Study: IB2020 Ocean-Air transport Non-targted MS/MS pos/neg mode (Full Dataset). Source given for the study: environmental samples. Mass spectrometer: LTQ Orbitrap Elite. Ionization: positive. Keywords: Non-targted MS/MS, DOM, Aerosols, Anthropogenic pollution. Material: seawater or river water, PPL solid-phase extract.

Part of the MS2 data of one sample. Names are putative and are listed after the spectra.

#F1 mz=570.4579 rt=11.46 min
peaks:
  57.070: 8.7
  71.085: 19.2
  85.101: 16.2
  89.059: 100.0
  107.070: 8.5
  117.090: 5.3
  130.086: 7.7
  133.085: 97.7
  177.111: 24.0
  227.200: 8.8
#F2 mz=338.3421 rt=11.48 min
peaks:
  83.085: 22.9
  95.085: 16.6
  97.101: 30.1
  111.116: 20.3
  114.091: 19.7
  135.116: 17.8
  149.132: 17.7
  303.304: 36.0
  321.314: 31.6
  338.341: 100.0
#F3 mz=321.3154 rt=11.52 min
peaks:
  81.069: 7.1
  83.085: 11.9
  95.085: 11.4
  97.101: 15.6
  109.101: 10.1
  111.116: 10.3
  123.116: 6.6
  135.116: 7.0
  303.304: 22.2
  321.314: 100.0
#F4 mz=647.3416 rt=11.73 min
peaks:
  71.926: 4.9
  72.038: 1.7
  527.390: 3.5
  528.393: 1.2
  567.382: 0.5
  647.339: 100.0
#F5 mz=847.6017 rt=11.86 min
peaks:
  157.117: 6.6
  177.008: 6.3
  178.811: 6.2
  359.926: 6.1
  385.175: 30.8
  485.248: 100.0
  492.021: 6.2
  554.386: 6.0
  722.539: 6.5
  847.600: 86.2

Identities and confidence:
F1 (570.4579): The ion is C29H64NO9+.
Peak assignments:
- 57.070: C4H9+
- 71.085: C5H11+
- 85.101: C6H13+
- 89.059: C4H9O2+
- 107.070: C4H11O3+
- 117.090: C6H13O2+
- 133.085: C6H13O3+
- 177.111: C8H17O4+
- 227.200: C14H27O2+
F2 (338.3421): C22H43NO, seen as [M+H]+: FA 22:1 amide.
Peak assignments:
- 83.085: C6H11+
- 95.085: C7H11+
- 97.101: C7H13+
- 111.116: C8H15+
- 114.091: C6H12NO+
- 135.116: C10H15+
- 149.132: C11H17+
- 303.304: C22H39+ (H2O + NH3 lost)
- 321.314: C22H41O+ (NH3 lost)
- 338.341: C22H44NO+ precursor
F3 (321.3154): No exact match. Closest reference: FA 18:1 ([M+H-H2O]+ 265.2526), shifted by +56.0626 (+C4H8). That gives C22H41O+. Likely change: C4H8 more (longer chain). Co-elutes with F2, which gives this ion as a fragment: possibly formed in the source.
Peak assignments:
- 81.069: C6H9+
- 83.085: C6H11+
- 95.085: C7H11+
- 97.101: C7H13+
- 109.101: C8H13+
- 111.116: C8H15+
- 123.116: C9H15+
- 135.116: C10H15+
- 303.304: C22H39+ (H2O lost)
- 321.314: C22H41O+ precursor
F4 (647.3416): Not annotated.
F5 (847.6017): Unassigned.
